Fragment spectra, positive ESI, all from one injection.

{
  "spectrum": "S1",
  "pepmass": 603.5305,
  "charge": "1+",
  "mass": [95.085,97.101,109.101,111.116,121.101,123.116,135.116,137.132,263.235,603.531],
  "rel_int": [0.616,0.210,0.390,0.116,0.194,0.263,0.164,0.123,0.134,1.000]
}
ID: Ion C39H71O4+, likely [M+H-H2O]+ of C39H72O5; structure open. Likely class: Glycerolipids. Estimated probability 0.92. RT 3285 s.
Peak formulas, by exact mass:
603.531 = C39H71O4+ precursor
263.235 = C18H31O+
137.132 = C10H17+
135.116 = C10H15+
123.116 = C9H15+
121.101 = C9H13+
111.116 = C8H15+
109.101 = C8H13+
97.101 = C7H13+
95.085 = C7H11+

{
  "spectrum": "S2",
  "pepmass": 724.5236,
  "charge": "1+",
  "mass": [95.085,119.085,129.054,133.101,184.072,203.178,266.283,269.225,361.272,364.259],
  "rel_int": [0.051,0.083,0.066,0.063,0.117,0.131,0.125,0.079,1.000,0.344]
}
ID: Ion formula C41H75NO7P+; adduct and structure open. Likely class: Glycerophospholipids. Estimated probability 1.00. RT 3319 s.
Peak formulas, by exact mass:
364.259 = C18H39NO4P+
361.272 = C23H37O3+
269.225 = C20H29+
266.283 = C18H36N+
203.178 = C15H23+
184.072 = C5H15NO4P+
133.101 = C10H13+
129.054 = C6H9O3+
119.085 = C9H11+
95.085 = C7H11+

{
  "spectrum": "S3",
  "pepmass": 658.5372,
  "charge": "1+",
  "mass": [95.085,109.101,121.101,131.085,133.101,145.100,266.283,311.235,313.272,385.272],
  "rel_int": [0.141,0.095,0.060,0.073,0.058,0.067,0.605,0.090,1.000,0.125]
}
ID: Ion formula C41H72NO5+; adduct and structure open. Likely class: Glycerolipids. Estimated probability 1.00. RT 3329 s.
Peak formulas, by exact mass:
385.272 = C25H37O3+
313.272 = C19H37O3+
311.235 = C22H31O+
266.283 = C18H36N+
145.100 = C11H13+
133.101 = C10H13+
131.085 = C10H11+
121.101 = C9H13+
109.101 = C8H13+
95.085 = C7H11+

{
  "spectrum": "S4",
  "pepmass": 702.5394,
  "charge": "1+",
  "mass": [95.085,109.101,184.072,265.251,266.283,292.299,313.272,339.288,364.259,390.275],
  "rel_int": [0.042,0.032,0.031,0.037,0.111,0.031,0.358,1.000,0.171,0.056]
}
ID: Ion formula C39H77NO7P+; adduct and structure open. Likely class: Glycerophospholipids. Estimated probability 0.99. RT 3331 s.
Peak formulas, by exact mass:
390.275 = C20H41NO4P+
364.259 = C18H39NO4P+
339.288 = C21H39O3+
313.272 = C19H37O3+
266.283 = C18H36N+
95.085 = C7H11+

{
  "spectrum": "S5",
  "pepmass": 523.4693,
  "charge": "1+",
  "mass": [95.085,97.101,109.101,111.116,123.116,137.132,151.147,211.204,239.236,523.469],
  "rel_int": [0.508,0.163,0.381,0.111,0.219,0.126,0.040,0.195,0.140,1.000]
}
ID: Ion formula C33H63O4+; adduct and structure open. Likely class: Glycerolipids. Estimated probability 0.96. RT 3333 s.
Peak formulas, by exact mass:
523.469 = C33H63O4+ precursor
239.236 = C16H31O+
211.204 = C14H27O+
151.147 = C11H19+
137.132 = C10H17+
123.116 = C9H15+
111.116 = C8H15+
109.101 = C8H13+
97.101 = C7H13+
95.085 = C7H11+

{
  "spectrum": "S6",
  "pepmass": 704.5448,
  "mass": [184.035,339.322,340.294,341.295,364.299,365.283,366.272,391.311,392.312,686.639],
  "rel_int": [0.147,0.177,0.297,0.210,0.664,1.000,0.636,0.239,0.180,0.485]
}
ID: No confident match or formula. RT 3338 s.

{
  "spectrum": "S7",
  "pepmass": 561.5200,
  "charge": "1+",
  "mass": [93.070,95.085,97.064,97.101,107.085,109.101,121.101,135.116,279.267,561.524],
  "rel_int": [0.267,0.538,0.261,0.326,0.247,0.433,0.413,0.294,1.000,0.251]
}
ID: Best ion formula, uncertain: C37H69O3+. Estimated probability 0.87. RT 3344 s.
Peak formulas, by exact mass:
561.524 = C37H69O3+ precursor
279.267 = C19H35O+
135.116 = C10H15+
121.101 = C9H13+
109.101 = C8H13+
107.085 = C8H11+
97.101 = C7H13+
97.064 = C6H9O+
95.085 = C7H11+
93.070 = C7H9+

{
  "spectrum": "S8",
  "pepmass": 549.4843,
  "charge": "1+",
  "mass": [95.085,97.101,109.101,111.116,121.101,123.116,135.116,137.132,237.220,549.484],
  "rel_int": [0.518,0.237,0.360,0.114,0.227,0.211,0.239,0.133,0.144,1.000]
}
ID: Ion C35H65O4+, likely [M+H-H2O]+ of C35H66O5; structure open. Likely class: Glycerolipids. Estimated probability 0.92. RT 3357 s.
Peak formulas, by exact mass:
549.484 = C35H65O4+ precursor
237.220 = C16H29O+
137.132 = C10H17+
135.116 = C10H15+
123.116 = C9H15+
121.101 = C9H13+
111.116 = C8H15+
109.101 = C8H13+
97.101 = C7H13+
95.085 = C7H11+

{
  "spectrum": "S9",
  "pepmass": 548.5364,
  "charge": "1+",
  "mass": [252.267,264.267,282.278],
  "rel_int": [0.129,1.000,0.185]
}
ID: Lipid: Cer 18:1;O2/18:0 (C36H71NO3, [M+H-H2O]+). Double-bond positions are not determined. RT 3386 s.
Peak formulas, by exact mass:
282.278 = C18H36NO+
264.267 = C18H34N+
252.267 = C17H34N+

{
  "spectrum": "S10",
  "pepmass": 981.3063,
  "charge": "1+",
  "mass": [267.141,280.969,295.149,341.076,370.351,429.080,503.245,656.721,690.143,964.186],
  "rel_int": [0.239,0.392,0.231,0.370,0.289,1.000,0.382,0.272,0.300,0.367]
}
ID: Not annotated. RT 3393 s.

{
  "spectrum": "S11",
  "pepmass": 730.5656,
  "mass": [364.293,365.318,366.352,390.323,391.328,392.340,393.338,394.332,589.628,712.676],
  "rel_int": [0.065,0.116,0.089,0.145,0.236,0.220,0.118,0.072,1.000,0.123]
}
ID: No annotation. RT 3393 s.

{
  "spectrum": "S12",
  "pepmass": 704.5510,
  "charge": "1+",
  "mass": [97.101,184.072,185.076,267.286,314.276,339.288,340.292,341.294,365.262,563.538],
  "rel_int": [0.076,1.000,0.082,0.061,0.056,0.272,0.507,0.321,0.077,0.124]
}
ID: Formula only (level 4): ion C39H79NO7P+; adduct uncertain. RT 3400 s.
Peak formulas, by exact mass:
563.538 = C37H71O3+
339.288 = C21H39O3+
184.072 = C5H15NO4P+
97.101 = C7H13+

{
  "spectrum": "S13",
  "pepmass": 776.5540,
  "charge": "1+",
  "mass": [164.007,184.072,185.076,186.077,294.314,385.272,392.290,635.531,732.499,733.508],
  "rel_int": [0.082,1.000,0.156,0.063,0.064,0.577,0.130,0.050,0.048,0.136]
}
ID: Ion formula C45H79NO7P+; adduct and structure open. Likely class: Glycerophospholipids. Estimated probability 1.00. RT 3401 s.
Peak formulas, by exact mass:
392.290 = C20H43NO4P+
385.272 = C25H37O3+
294.314 = C20H40N+
184.072 = C5H15NO4P+

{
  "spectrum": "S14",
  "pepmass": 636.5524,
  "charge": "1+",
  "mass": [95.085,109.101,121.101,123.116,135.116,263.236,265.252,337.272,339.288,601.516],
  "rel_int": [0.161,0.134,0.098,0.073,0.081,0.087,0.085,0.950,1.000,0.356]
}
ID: Head-group and chain ions give diacylglycerol: DG 18:1_18:2, C39H70O5, [M+NH4]+. RT 3413 s.
Peak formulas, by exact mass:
601.516 = C39H69O4+ loss of H2O + NH3
339.288 = C21H39O3+
337.272 = C21H37O3+
265.252 = C18H33O+
263.236 = C18H31O+
135.116 = C10H15+
123.116 = C9H15+
121.101 = C9H13+
109.101 = C8H13+
95.085 = C7H11+

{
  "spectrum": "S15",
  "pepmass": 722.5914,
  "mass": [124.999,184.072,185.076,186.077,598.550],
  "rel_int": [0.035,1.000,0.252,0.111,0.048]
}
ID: Not annotated. RT 3424 s.

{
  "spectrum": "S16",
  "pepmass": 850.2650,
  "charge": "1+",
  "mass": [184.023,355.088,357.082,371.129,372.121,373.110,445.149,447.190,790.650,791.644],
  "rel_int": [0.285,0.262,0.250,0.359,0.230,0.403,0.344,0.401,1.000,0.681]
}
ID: No confident match or formula. RT 3455 s.

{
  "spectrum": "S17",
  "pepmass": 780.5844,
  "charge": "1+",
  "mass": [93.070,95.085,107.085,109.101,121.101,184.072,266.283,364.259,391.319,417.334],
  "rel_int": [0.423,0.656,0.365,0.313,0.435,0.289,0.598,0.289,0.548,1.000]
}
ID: Ion formula C45H83NO7P+; adduct and structure open. Likely class: Glycerophospholipids. Estimated probability 0.98. RT 3460 s.
Peak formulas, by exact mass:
417.334 = C27H45O3+
391.319 = C25H43O3+
364.259 = C18H39NO4P+
266.283 = C18H36N+
184.072 = C5H15NO4P+
121.101 = C9H13+
109.101 = C8H13+
107.085 = C8H11+
95.085 = C7H11+
93.070 = C7H9+

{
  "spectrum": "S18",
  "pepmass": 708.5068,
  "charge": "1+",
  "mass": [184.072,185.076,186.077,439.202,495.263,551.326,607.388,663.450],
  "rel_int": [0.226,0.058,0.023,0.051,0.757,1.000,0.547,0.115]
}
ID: Not annotated. RT 3489 s.

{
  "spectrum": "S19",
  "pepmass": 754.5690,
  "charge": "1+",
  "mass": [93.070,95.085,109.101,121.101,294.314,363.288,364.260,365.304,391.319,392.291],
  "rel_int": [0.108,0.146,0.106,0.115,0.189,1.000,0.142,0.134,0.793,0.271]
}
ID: [M+H]+ of PE O-38:4, C43H80NO7P. Estimated probability 0.98. RT 3491 s.
Peak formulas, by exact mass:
392.291 = C20H43NO4P+
391.319 = C25H43O3+
365.304 = C23H41O3+
364.260 = C18H39NO4P+
363.288 = C23H39O3+
294.314 = C20H40N+
121.101 = C9H13+
109.101 = C8H13+
95.085 = C7H11+
93.070 = C7H9+

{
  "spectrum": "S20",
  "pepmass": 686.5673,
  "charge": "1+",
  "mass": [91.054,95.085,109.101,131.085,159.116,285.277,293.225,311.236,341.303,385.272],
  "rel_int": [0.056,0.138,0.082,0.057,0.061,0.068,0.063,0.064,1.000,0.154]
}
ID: DG 18:0_22:6, C43H72O5, [M+NH4]+ (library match). Double-bond positions are not determined. Compound class: diacylglycerol. RT 3496 s.
Peak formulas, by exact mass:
385.272 = C25H37O3+
341.303 = C21H41O3+
311.236 = C22H31O+
293.225 = C22H29+
285.277 = C18H37O2+
159.116 = C12H15+
131.085 = C10H11+
109.101 = C8H13+
95.085 = C7H11+
91.054 = C7H7+

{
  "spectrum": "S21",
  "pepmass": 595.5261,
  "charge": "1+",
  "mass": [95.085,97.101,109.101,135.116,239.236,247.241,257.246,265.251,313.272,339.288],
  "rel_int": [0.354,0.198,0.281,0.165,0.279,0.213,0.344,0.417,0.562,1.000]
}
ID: Ion C37H71O5+, likely [M+H]+ of C37H70O5; structure open. Likely class: Glycerolipids. Estimated probability 1.00. RT 3517 s.
Peak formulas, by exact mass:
339.288 = C21H39O3+
313.272 = C19H37O3+
265.251 = C18H33O+
257.246 = C16H33O2+
247.241 = C18H31+
239.236 = C16H31O+
135.116 = C10H15+
109.101 = C8H13+
97.101 = C7H13+
95.085 = C7H11+

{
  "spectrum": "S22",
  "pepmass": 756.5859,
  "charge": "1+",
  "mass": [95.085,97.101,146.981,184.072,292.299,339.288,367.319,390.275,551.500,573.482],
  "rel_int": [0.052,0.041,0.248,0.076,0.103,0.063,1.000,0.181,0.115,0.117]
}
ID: Ion formula C43H83NO7P+; adduct and structure open. Likely class: Glycerophospholipids. Estimated probability 0.99. RT 3525 s.
Peak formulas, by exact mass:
573.482 = C37H65O4+
551.500 = C35H67O4+
390.275 = C20H41NO4P+
367.319 = C23H43O3+
339.288 = C21H39O3+
292.299 = C20H38N+
184.072 = C5H15NO4P+
97.101 = C7H13+
95.085 = C7H11+

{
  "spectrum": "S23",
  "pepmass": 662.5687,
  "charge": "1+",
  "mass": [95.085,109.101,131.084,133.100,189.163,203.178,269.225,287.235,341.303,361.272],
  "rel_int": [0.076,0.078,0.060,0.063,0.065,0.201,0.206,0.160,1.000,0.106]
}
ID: Ion C41H76NO5+, likely [M+NH4]+ of C41H72O5; structure open. Likely class: Glycerolipids. Estimated probability 0.97. RT 3526 s.
Peak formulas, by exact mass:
361.272 = C23H37O3+
341.303 = C21H41O3+
287.235 = C20H31O+
269.225 = C20H29+
203.178 = C15H23+
189.163 = C14H21+
133.100 = C10H13+
131.084 = C10H11+
109.101 = C8H13+
95.085 = C7H11+

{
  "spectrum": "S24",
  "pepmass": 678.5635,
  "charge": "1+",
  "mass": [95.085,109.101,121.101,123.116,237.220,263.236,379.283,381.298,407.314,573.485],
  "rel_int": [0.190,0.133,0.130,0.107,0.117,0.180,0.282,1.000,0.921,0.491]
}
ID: Ion C41H76NO6+, likely [M+NH4]+ of C41H72O6; structure open. Likely class: Glycerolipids. Estimated probability 0.98. RT 3527 s.
Peak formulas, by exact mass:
573.485 = C37H65O4+
407.314 = C25H43O4+
381.298 = C23H41O4+
379.283 = C23H39O4+
263.236 = C18H31O+
237.220 = C16H29O+
123.116 = C9H15+
121.101 = C9H13+
109.101 = C8H13+
95.085 = C7H11+

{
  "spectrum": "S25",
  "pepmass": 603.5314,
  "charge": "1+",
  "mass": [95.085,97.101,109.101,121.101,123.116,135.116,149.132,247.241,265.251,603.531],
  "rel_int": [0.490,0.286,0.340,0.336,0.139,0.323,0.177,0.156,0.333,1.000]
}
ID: Ion C39H71O4+, likely [M+H-H2O]+ of C39H72O5; structure open. Likely class: Glycerolipids. Estimated probability 0.96. RT 3527 s.
Peak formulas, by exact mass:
603.531 = C39H71O4+ precursor
265.251 = C18H33O+
247.241 = C18H31+
149.132 = C11H17+
135.116 = C10H15+
123.116 = C9H15+
121.101 = C9H13+
109.101 = C8H13+
97.101 = C7H13+
95.085 = C7H11+

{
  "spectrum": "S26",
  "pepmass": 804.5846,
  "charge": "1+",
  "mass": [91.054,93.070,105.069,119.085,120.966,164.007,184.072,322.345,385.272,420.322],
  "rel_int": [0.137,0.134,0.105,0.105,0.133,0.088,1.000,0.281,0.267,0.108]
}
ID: Ion formula C47H83NO7P+; adduct and structure open. Likely class: Glycerophospholipids. Estimated probability 1.00. RT 3528 s.
Peak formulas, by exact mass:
420.322 = C22H47NO4P+
322.345 = C22H44N+
184.072 = C5H15NO4P+
119.085 = C9H11+
105.069 = C8H9+
93.070 = C7H9+
91.054 = C7H7+

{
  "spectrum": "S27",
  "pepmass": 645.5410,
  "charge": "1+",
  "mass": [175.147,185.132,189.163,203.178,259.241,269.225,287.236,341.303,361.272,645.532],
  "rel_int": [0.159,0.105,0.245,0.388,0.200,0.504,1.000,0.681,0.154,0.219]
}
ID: Ion C41H73O5+, likely [M+H]+ of C41H72O5; structure open. Likely class: Glycerolipids. Estimated probability 1.00. RT 3530 s.
Peak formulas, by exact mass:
361.272 = C23H37O3+
341.303 = C21H41O3+
287.236 = C20H31O+
269.225 = C20H29+
259.241 = C19H31+
203.178 = C15H23+
189.163 = C14H21+
185.132 = C14H17+
175.147 = C13H19+

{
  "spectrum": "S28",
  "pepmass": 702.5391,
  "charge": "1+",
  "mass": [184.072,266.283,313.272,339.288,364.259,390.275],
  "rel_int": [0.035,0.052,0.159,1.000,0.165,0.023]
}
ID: Ion C39H77NO7P+, likely [M+H]+ of C39H76NO7P; structure open. Likely class: Glycerophospholipids. Estimated probability 0.98. RT 3552 s.
Peak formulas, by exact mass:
364.259 = C18H39NO4P+
339.288 = C21H39O3+
313.272 = C19H37O3+
266.283 = C18H36N+

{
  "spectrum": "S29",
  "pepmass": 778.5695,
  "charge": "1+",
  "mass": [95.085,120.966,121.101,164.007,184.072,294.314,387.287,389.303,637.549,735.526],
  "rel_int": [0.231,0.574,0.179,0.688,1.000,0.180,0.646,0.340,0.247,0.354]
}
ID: Ion formula C45H81NO7P+; adduct and structure open. Likely class: Glycerophospholipids. Estimated probability 0.91. RT 3562 s.
Peak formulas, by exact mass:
735.526 = C43H76O7P+ loss of C2H5N
389.303 = C25H41O3+
387.287 = C25H39O3+
294.314 = C20H40N+
184.072 = C5H15NO4P+
121.101 = C9H13+
95.085 = C7H11+

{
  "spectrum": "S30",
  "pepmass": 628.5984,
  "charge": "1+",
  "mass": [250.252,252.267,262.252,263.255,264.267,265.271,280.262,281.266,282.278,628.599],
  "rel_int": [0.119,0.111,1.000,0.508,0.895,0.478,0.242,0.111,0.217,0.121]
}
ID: Level 3: Cer 42:3;O2 | C42H79NO3 | [M+H-H2O]+. Only the total of carbons and double bonds is known. RT 3584 s.
Peak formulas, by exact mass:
628.599 = C42H78NO2+ precursor
282.278 = C18H36NO+
280.262 = C18H34NO+
264.267 = C18H34N+
262.252 = C18H32N+
252.267 = C17H34N+
250.252 = C17H32N+

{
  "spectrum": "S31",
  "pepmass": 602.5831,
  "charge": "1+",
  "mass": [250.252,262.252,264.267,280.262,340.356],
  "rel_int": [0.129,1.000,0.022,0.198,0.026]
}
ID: Ion formula C40H76NO2+; adduct and structure open. Likely class: Fatty Acyls. Estimated probability 1.00. RT 3592 s.
Peak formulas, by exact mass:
280.262 = C18H34NO+
262.252 = C18H32N+
250.252 = C17H32N+

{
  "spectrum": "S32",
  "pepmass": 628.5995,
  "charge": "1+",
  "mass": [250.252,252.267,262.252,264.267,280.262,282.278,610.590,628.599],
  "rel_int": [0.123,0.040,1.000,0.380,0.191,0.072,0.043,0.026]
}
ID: [M+H-H2O]+ of Cer 42:3;O2, C42H79NO3 (rule-based lipid annotation). Sum composition; the individual chains are not resolved. RT 3602 s.
Peak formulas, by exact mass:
628.599 = C42H78NO2+ precursor
610.590 = C42H76NO+ loss of H2O
282.278 = C18H36NO+
280.262 = C18H34NO+
264.267 = C18H34N+
262.252 = C18H32N+
250.252 = C17H32N+

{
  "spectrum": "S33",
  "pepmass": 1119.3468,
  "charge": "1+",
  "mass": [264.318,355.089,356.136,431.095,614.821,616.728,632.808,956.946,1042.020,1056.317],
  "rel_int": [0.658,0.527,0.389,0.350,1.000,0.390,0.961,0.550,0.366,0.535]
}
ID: No annotation. RT 3631 s.

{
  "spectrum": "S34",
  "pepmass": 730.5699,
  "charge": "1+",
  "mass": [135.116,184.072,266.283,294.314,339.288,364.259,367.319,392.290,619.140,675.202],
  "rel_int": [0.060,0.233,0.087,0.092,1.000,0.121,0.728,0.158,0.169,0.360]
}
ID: Ion formula C41H81NO7P+; adduct and structure open. Likely class: Glycerophospholipids. Estimated probability 1.00. RT 3636 s.
Peak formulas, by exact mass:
392.290 = C20H43NO4P+
367.319 = C23H43O3+
364.259 = C18H39NO4P+
339.288 = C21H39O3+
294.314 = C20H40N+
266.283 = C18H36N+
184.072 = C5H15NO4P+
135.116 = C10H15+

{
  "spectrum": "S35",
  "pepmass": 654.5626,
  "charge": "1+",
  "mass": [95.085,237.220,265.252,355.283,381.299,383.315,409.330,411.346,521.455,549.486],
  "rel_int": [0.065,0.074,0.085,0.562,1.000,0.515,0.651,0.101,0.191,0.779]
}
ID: [M+NH4]+ of TG 36:1, C39H72O6 (rule-based lipid annotation). RT 3642 s.
Peak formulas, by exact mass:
549.486 = C35H65O4+
521.455 = C33H61O4+
411.346 = C25H47O4+
409.330 = C25H45O4+
383.315 = C23H43O4+
381.299 = C23H41O4+
355.283 = C21H39O4+
265.252 = C18H33O+
237.220 = C16H29O+
95.085 = C7H11+

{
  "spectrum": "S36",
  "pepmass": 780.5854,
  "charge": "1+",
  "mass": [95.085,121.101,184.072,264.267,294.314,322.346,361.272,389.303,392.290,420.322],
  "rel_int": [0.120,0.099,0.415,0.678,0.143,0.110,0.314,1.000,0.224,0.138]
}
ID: Ion formula C45H83NO7P+; adduct and structure open. Likely class: Glycerophospholipids. Estimated probability 1.00. RT 3645 s.
Peak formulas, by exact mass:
392.290 = C20H43NO4P+
389.303 = C25H41O3+
361.272 = C23H37O3+
322.346 = C22H44N+
294.314 = C20H40N+
264.267 = C18H34N+
184.072 = C5H15NO4P+
121.101 = C9H13+
95.085 = C7H11+

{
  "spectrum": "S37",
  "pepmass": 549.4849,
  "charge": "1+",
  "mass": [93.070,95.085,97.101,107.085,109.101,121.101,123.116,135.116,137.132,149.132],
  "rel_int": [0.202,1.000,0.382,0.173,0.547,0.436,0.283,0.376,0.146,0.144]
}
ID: Ion formula C35H65O4+; adduct and structure open. Likely class: Glycerolipids. Estimated probability 0.99. RT 3651 s.
Peak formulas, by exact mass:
149.132 = C11H17+
137.132 = C10H17+
135.116 = C10H15+
123.116 = C9H15+
121.101 = C9H13+
109.101 = C8H13+
107.085 = C8H11+
97.101 = C7H13+
95.085 = C7H11+
93.070 = C7H9+

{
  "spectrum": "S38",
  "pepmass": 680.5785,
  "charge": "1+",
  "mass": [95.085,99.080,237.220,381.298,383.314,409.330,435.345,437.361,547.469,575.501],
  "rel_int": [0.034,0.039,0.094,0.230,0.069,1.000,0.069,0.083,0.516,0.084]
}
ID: [M+NH4]+ of TG 38:2, C41H74O6 (rule-based lipid annotation). RT 3655 s.
Peak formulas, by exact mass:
575.501 = C37H67O4+
547.469 = C35H63O4+
437.361 = C27H49O4+
435.345 = C27H47O4+
409.330 = C25H45O4+
383.314 = C23H43O4+
381.298 = C23H41O4+
237.220 = C16H29O+

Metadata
Sample origin: Mus musculus
Acquired on: LTQ Orbitrap Velos Pro
Study design: Lipidomics of mouse lung after infection with wild-type or mutant H7N9 influenza virus, compared with mock inoculation. Lungs were collected at 1, 2, 4 and 7 days after infection with about 5 biological replicates per group.
Sample: material: lung; time: 2 days; method: lipidomics LC-MS/MS positive mode, LTQ Orbitrap Velos Pro
Dataset: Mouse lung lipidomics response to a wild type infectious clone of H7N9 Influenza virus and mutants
